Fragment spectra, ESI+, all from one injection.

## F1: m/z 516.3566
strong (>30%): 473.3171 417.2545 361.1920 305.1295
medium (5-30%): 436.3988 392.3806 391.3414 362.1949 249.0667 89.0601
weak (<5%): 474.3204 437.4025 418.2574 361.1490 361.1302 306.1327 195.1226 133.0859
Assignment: No confident match or formula. Retention time: 363 s.

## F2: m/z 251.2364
strong (>30%): 251.2367 [C17H31O+ (precursor)] 225.2211 [C15H29O+ (C2H2 lost)] 169.1586 [C11H21O+ (C6H10 lost)] 109.1015 [C8H13+] 95.0860 [C7H11+] 81.0705 [C6H9+]
medium (5-30%): 170.1621 151.1480 [C11H19+] 141.1273 [C9H17O+] 135.1169 [C10H15+] 133.1013 123.1169 [C9H15+] 121.1013 107.0858 [C8H11+] 97.1016 [C7H13+] 93.0704 [C7H9+] 85.0653 [C5H9O+] 83.0861 [C6H11+]
Assignment: Composition C17H31O+; not identified further. Retention time: 327 s.

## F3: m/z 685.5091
strong (>30%): 133.0859 89.0602 [C4H9O2+]
medium (5-30%): 177.1120 [C8H17O4+] 117.0912 [C6H13O2+] 87.0445 [C4H7O2+] 85.1017 [C6H13+]
weak (<5%): 221.1382 183.2105 175.0965 134.0892 131.0702 127.1481 113.1326 111.1170 99.1172 97.1016 90.0634 83.0861
Assignment: Composition C35H73O12+; not identified further. Another ion of the same compound would help confirm this. Retention time: 332 s.

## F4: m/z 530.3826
strong (>30%): 453.3361 [C30H45O3+ (C2H7NO2 lost)] 435.3253 [C30H43O2+ (C2H9NO3 lost)] 203.1428 [C14H19O+] 191.1793 [C14H23+] 185.1326 [C14H17+] 135.1169 [C10H15+] 121.1013 109.1015 [C8H13+] 107.0858 [C8H11+] 95.0859 [C7H11+] 81.0704 [C6H9+]
medium (5-30%): 495.3451 [C32H47O4+ (H2O + NH3 lost)] 454.3397 263.1631 203.1793 [C15H23+] 147.1167 [C11H15+] 123.1169 [C9H15+] 119.0857 [C9H11+]
Assignment: Likely formula C32H48O5 ([M+NH4]+, ion C32H52NO5+). Retention time: 349 s.

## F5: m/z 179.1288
strong (>30%): 179.1287 [C9H15N4+ (precursor)] 137.0820 [C6H9N4+ (C3H6 lost)]
medium (5-30%): 163.0970 [C8H11N4+ (CH4 lost)] 162.1023 [C9H12N3+ (NH3 lost)] 161.0820 139.0975 [C6H11N4+ (C3H4 lost)] 139.0612 138.1022 [C7H12N3+ (C2H3N lost)] 137.1058 136.0868 [C7H10N3+ (C2H5N lost)] 122.0714 [C6H8N3+ (C3H7N lost)] 116.9721 112.0873 [C5H10N3+ (C4H5N lost)] 111.0918 [C6H11N2+ (C3H4N2 lost)] 110.0715 [C5H8N3+ (C4H7N lost)] 97.0764 [C5H9N2+ (C4H6N2 lost)] 96.0560 [C4H6N3+ (C5H9N lost)] 95.0608 [C5H7N2+ (C4H8N2 lost)]
Assignment: Composition C9H15N4+; not identified further. Retention time: 458 s.

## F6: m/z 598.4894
strong (>30%): 133.0859 89.0602
medium (5-30%): 598.4896 [C31H68NO9+ (precursor)] 553.4304 [C29H61O9+ (C2H7N lost)] 371.2268 [C16H35O9+] 177.1120 134.0892 117.0911 [C6H13O2+] 109.1014 [C8H13+] 107.0856 [C8H11+] 95.0859 [C7H11+] 90.0634 87.0445 [C4H7O2+] 85.1017 [C6H13+] 81.0703 [C6H9+]
weak (<5%): 97.1015 [C7H13+] 93.0703 [C7H9+] 83.0860 [C6H11+]
Assignment: Likely formula C31H64O9 ([M+NH4]+, ion C31H68NO9+). Class: Organooxygen compounds. Retention time: 338 s.
Chance of each structure for C31H64O9 [M+NH4]+: CCCCCCCCCCCCCCCOCCOCCOCCOCCOCCOCCOCCOCCO: 0.54; not listed: 0.46

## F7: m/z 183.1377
strong (>30%): 183.1378 [C11H19O2+ (precursor)]
medium (5-30%): 165.0908 137.0960 [C9H13O+ (C2H6O lost)] 131.9742 127.0754 [C7H11O2+ (C4H8 lost)] 125.0598 [C7H9O2+ (C4H10 lost)] 123.0805 113.9639 113.0599 [C6H9O2+ (C5H10 lost)] 105.0338 99.0444 [C5H7O2+ (C6H12 lost)] 97.0651 [C6H9O+ (C5H10O lost)] 95.0859 [C7H11+ (C4H8O2 lost)] 95.0495 [C6H7O+ (C5H12O lost)] 93.0703 [C7H9+ (C4H10O2 lost)] 85.0653 [C5H9O+ (C6H10O lost)] 81.0704 [C6H9+]
weak (<5%): 159.9691
Assignment: Likely formula C11H18O2 ([M+H]+, ion C11H19O2+). Retention time: 327 s.

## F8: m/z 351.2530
strong (>30%): 351.2573 293.2158 292.2266 277.2158 [C18H29O2+ (C3H6O2 lost)] 179.1428 [C12H19O+] 151.1116 [C10H15O+] 135.1168 [C10H15+] 133.1011 125.0961 121.1012 109.1014 [C8H13+] 107.0857 [C8H11+] 99.0808 [C6H11O+] 95.0859 [C7H11+] 95.0496 [C6H7O+] 93.0703 [C7H9+] 89.0602 81.0704 [C6H9+]
Assignment: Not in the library, but it fragments like FA 18:3;O offset by +56.0262 = +C3H4O. That gives C21H34O4 ([M+H]+). The link is tentative. Retention time: 308 s.

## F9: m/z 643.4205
strong (>30%): 137.1324 [C10H17+] 133.0860 121.1013 109.1015 [C8H13+] 107.0858 [C8H11+] 95.0860 [C7H11+] 89.0602 85.1017 [C6H13+] 81.0704 [C6H9+]
medium (5-30%): 177.1142 149.0959 147.1167 [C11H15+] 145.1012 [C11H13+] 133.1010 125.0962 119.0857 [C9H11+] 93.0703 [C7H9+] 83.0860 [C6H11+]
Assignment: Ion C38H59O8+; neutral C38H58O8, RDBE 10; structure open. Retention time: 322 s.

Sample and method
Source given for the study: drinking fountain
MS platform: Q Exactive
Preparation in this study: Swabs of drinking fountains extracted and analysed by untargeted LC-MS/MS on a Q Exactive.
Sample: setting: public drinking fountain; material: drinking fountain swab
Project: Wide MS Course Human Habitat Group 5
MassIVE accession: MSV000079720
